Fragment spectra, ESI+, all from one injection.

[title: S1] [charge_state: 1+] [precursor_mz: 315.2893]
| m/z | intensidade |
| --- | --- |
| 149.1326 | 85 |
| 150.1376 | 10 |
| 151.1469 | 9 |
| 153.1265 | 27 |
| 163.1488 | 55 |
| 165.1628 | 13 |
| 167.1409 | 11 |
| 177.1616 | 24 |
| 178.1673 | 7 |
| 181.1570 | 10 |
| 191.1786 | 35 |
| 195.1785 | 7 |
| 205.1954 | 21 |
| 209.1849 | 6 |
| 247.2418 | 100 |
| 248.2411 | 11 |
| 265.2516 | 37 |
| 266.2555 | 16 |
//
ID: Ion C19H39O3+, likely [M+H]+ of C19H38O3; structure open. Retention 4.4 min.
Peak formulas, by exact mass: 149.1326: C11H17+ (loss of C8H22O3); 151.1469: C11H19+ (loss of C8H20O3); 153.1265: C10H17O+ (loss of C9H22O2); 165.1628: C12H21+ (loss of C7H18O3); 247.2418: C18H31+ (loss of CH8O3); 265.2516: C18H33O+ (loss of CH6O2)

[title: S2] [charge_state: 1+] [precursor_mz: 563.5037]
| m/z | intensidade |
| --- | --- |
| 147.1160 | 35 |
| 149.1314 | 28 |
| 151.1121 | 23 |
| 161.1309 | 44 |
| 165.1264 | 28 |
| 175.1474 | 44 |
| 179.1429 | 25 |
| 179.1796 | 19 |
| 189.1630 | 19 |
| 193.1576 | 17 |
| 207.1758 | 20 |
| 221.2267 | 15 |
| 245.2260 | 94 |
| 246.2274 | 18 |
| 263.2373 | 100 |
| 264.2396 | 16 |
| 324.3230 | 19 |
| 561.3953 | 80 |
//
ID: Lipid *OC(CC=CCCCCCCCC(=O)O)CCCCCC with * = one 18:1 acyl chain (C36H66O4, [M+H]+), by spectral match. Retention 8.4 min.
Peak formulas, by exact mass: 147.1160: C11H15+; 149.1314: C11H17+; 151.1121: C10H15O+; 161.1309: C12H17+; 165.1264: C11H17O+; 175.1474: C13H19+; 179.1429: C12H19O+; 179.1796: C13H23+; 189.1630: C14H21+; 193.1576: C13H21O+; 245.2260: C18H29+

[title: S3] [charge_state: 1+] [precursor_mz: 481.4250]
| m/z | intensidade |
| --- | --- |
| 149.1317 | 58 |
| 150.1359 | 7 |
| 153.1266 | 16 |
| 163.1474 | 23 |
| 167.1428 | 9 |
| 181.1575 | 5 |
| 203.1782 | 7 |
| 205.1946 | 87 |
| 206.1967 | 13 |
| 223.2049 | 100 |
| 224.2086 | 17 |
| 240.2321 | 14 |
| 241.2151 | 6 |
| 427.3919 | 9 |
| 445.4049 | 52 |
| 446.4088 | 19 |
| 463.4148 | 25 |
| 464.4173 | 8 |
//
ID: Ion formula C30H57O4+; adduct and structure open. Class: Fatty Acyls. Retention 6.7 min.
Peak formulas, by exact mass: 149.1317: C11H17+; 153.1266: C10H17O+; 163.1474: C12H19+; 167.1428: C11H19O+; 181.1575: C12H21O+; 203.1782: C15H23+; 205.1946: C15H25+; 223.2049: C15H27O+; 241.2151: C15H29O2+; 427.3919: C30H51O+ (loss of 3 H2O)

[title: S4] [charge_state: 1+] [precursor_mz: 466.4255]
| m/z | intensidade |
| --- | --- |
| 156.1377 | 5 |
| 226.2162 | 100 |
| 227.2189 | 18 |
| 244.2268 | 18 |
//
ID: Tentative composition C29H56NO3+. Class: Fatty Acyls. Retention 6.2 min.
Peak formulas, by exact mass: 156.1377: C9H18NO+; 226.2162: C14H28NO+; 244.2268: C14H30NO2+

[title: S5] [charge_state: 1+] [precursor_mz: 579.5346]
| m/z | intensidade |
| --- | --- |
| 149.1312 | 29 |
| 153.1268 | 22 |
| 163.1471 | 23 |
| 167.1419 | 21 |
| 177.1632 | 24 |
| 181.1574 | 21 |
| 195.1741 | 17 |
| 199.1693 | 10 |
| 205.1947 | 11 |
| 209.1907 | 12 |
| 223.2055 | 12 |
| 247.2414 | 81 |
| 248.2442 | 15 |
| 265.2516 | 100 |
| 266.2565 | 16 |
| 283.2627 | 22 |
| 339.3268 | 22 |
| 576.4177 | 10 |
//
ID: Ion formula C37H71O4+; adduct and structure open. Retention 9.2 min.
Peak formulas, by exact mass: 149.1312: C11H17+; 153.1268: C10H17O+; 163.1471: C12H19+; 167.1419: C11H19O+; 177.1632: C13H21+; 181.1574: C12H21O+; 195.1741: C13H23O+; 199.1693: C12H23O2+; 205.1947: C15H25+; 223.2055: C15H27O+; 247.2414: C18H31+; 265.2516: C18H33O+; 283.2627: C18H35O2+

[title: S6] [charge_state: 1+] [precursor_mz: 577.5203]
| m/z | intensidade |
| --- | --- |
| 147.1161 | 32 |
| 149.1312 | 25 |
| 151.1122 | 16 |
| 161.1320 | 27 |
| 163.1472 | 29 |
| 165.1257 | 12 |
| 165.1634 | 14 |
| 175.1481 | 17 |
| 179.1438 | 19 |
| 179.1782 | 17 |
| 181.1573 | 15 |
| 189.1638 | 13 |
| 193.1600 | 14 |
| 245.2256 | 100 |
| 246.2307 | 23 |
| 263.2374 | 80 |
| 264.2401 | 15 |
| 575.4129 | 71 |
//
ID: Ion formula C37H69O4+; adduct and structure open. Class: Fatty Acyls. Retention 8.7 min.
Peak formulas, by exact mass: 147.1161: C11H15+; 149.1312: C11H17+; 161.1320: C12H17+; 163.1472: C12H19+; 165.1634: C12H21+; 175.1481: C13H19+; 179.1782: C13H23+; 181.1573: C12H21O+; 189.1638: C14H21+; 245.2256: C18H29+

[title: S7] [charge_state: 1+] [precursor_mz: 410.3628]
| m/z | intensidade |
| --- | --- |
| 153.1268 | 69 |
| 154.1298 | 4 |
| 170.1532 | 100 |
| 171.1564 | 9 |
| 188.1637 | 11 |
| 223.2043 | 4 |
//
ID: Tentative composition C25H48NO3+. Retention 5.5 min.
Peak formulas, by exact mass: 153.1268: C10H17O+; 170.1532: C10H20NO+; 188.1637: C10H22NO2+; 223.2043: C15H27O+ (loss of C10H21NO2)

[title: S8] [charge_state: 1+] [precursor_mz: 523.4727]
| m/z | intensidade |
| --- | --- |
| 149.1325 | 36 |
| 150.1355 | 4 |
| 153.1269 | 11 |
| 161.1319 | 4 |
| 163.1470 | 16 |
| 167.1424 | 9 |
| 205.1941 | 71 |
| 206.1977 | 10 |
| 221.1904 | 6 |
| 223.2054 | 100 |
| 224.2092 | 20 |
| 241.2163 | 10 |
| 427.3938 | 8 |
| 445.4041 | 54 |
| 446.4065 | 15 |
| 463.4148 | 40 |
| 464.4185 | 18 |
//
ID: Ion formula C33H63O4+; adduct and structure open. Class: Fatty Acyls. Retention 8.0 min.
Peak formulas, by exact mass: 149.1325: C11H17+; 153.1269: C10H17O+; 161.1319: C12H17+; 163.1470: C12H19+; 167.1424: C11H19O+; 205.1941: C15H25+; 223.2054: C15H27O+

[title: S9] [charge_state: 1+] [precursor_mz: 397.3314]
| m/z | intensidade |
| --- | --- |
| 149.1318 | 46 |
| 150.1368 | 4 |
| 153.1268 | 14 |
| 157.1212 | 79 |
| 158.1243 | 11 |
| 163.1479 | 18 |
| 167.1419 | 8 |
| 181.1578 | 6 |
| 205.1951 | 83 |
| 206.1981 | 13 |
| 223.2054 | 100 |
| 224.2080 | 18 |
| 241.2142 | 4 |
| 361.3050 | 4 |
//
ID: Ion C24H45O4+, likely [M+H]+ of C24H44O4; structure open. Class: Fatty Acyls. Retention 5.6 min.
Peak formulas, by exact mass: 149.1318: C11H17+; 153.1268: C10H17O+; 157.1212: C9H17O2+; 163.1479: C12H19+; 167.1419: C11H19O+; 181.1578: C12H21O+; 205.1951: C15H25+ (loss of C9H20O4); 223.2054: C15H27O+ (loss of C9H18O3); 241.2142: C15H29O2+ (loss of C9H16O2)
Structure candidates for C24H44O4 [M+H]+, most likely first: CCCCC=CCCCCCCCCC(=O)OC(CCCCCC)CC(=O)O: 0.30; 3-[(Z)-pentadec-9-enoyl]oxynonanoic acid, CCCCCC=CCCCCCCCC(=O)OC(CCCCCC)CC(=O)O: 0.29; 5-[(Z)-pentadec-9-enoyl]oxynonanoic acid, CCCCCC=CCCCCCCCC(=O)OC(CCCC)CCCC(=O)O: 0.07; other: 0.34

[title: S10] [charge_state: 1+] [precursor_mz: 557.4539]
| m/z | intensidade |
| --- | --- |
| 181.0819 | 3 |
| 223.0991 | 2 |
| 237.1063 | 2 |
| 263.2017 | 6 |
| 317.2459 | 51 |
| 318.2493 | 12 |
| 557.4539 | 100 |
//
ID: Ion C34H62NaO4+, likely [M+Na]+ of C34H62O4; structure open. Class: Fatty Acyls. Another ion of the same compound would help confirm this. Retention 7.9 min.
Peak formulas, by exact mass: 181.0819: C8H14NaO3+; 317.2459: C21H33O2+; 557.4539: precursor

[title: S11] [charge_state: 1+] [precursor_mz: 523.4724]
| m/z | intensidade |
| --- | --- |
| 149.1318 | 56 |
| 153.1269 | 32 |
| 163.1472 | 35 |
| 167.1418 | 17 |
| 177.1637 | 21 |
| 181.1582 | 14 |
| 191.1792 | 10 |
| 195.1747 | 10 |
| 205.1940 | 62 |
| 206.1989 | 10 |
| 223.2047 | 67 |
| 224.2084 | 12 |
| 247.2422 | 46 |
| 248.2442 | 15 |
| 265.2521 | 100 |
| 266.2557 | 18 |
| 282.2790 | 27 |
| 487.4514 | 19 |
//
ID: Ion formula C33H63O4+; adduct and structure open. Class: Fatty Acyls. Retention 7.4 min.
Peak formulas, by exact mass: 149.1318: C11H17+; 153.1269: C10H17O+; 163.1472: C12H19+; 167.1418: C11H19O+; 177.1637: C13H21+; 181.1582: C12H21O+; 191.1792: C14H23+; 205.1940: C15H25+; 223.2047: C15H27O+; 265.2521: C18H33O+

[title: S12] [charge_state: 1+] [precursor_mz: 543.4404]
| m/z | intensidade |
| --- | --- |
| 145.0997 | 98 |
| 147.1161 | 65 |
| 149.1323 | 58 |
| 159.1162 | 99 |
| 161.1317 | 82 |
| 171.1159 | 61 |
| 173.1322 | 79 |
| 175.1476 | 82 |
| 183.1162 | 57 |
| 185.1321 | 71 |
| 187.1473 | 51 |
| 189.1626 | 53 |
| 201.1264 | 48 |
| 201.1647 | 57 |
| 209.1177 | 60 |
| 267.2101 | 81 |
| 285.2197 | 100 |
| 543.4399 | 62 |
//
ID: *OCCCCCCCCCCCCCCC(=O)O with * = one 20:5 acyl chain, C35H58O4, [M+H]+ (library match). Retention 6.5 min.
Peak formulas, by exact mass: 145.0997: C11H13+; 147.1161: C11H15+; 149.1323: C11H17+; 159.1162: C12H15+; 161.1317: C12H17+; 171.1159: C13H15+; 173.1322: C13H17+; 175.1476: C13H19+; 183.1162: C14H15+; 185.1321: C14H17+; 187.1473: C14H19+; 189.1626: C14H21+; 201.1264: C14H17O+; 267.2101: C20H27+; 285.2197: C20H29O+; 543.4399: precursor

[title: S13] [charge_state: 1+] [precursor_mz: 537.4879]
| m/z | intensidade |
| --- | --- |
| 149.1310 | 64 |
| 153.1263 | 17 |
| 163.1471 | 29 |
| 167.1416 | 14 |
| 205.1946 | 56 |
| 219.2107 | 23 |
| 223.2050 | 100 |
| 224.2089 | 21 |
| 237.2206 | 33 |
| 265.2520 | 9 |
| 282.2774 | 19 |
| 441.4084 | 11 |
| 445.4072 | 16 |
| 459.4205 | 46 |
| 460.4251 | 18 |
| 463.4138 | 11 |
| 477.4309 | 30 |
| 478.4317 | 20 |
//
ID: Ion formula C34H65O4+; adduct and structure open. Class: Fatty Acyls. Retention 8.3 min.
Peak formulas, by exact mass: 149.1310: C11H17+; 153.1263: C10H17O+; 163.1471: C12H19+; 167.1416: C11H19O+; 205.1946: C15H25+; 219.2107: C16H27+; 223.2050: C15H27O+; 237.2206: C16H29O+; 265.2520: C18H33O+; 441.4084: C31H53O+ (loss of C3H12O3); 463.4138: C30H55O3+ (loss of C4H10O)

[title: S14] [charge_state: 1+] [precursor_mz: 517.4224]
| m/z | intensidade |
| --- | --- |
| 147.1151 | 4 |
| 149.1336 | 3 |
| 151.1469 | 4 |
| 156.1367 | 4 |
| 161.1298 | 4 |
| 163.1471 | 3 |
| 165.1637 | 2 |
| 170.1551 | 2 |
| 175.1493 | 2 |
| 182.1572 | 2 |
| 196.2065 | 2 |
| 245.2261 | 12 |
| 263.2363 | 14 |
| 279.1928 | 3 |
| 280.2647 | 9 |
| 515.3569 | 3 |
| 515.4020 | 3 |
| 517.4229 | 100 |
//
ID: Ion C31H58NaO4+, likely [M+Na]+ of C31H58O4; structure open. Class: Fatty Acyls. Another ion of the same compound would help confirm this. Retention 6.9 min.
Peak formulas, by exact mass: 151.1469: C11H19+; 163.1471: C12H19+; 165.1637: C12H21+; 245.2261: C18H29+; 263.2363: C18H31O+; 279.1928: C15H28NaO3+; 517.4229: precursor

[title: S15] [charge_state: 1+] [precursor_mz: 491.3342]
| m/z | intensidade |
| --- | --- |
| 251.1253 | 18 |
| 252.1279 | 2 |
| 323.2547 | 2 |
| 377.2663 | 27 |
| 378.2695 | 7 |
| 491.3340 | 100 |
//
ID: Ion C27H48NaO6+, likely [M+Na]+ of C27H48O6; structure open. Retention 5.4 min.
Peak formulas, by exact mass: 251.1253: C12H20NaO4+; 323.2547: C18H36NaO3+ (loss of C9H12O3); 377.2663: C23H37O4+ (loss of C4H11NaO2); 491.3340: precursor

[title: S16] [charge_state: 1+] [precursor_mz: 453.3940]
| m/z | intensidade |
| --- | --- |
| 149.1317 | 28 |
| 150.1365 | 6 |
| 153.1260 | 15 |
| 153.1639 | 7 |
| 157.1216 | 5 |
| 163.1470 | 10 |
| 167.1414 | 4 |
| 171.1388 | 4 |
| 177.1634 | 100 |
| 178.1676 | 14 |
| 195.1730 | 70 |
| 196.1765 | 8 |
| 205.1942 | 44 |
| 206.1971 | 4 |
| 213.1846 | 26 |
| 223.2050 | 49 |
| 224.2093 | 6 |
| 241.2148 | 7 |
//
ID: C28H52O4, seen as [M+H]+: *OC(CCCCCCCCCC)CC(=O)O with * = one 15:1 acyl chain. Retention 6.6 min.
Peak formulas, by exact mass: 149.1317: C11H17+; 153.1260: C10H17O+; 153.1639: C11H21+; 157.1216: C9H17O2+; 163.1470: C12H19+; 167.1414: C11H19O+; 177.1634: C13H21+; 195.1730: C13H23O+; 205.1942: C15H25+; 213.1846: C13H25O2+; 223.2050: C15H27O+; 241.2148: C15H29O2+

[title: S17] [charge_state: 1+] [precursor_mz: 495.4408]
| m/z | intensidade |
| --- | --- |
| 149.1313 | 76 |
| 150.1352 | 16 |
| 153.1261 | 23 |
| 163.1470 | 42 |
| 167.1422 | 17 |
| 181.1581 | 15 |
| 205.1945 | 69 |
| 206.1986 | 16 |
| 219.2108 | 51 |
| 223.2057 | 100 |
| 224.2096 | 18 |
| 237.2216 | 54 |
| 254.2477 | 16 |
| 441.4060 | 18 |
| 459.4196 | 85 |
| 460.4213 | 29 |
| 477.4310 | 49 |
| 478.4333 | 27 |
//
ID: Ion formula C31H59O4+; adduct and structure open. Retention 7.0 min.
Peak formulas, by exact mass: 149.1313: C11H17+; 153.1261: C10H17O+; 163.1470: C12H19+; 167.1422: C11H19O+; 181.1581: C12H21O+; 205.1945: C15H25+; 219.2108: C16H27+; 223.2057: C15H27O+; 441.4060: C31H53O+ (loss of 3 H2O)

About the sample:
Instrument: maXis
Study design: Synthetic mixtures of acyl esters were made by esterification with fatty acids of different chain lengths and analysed by LC-MS/MS to create reference MS/MS spectra. These spectra support reverse metabolomics searches of public data. No biological comparison is designed.
Preparation in this study: Chemically synthesized acyl ester mixtures; LC-MS/MS on Bruker maXis HD Q-ToF, Kinetex polar C18 column, water/acetonitrile with 0.1% formic acid gradient, positive mode.
Material: synthetic acyl ester mixture with fatty acid C15:1
Method: LC-MS/MS, maXis Q-ToF, positive mode
Run type: standard
Study: Synthetic mixtures of acyl esters
MassIVE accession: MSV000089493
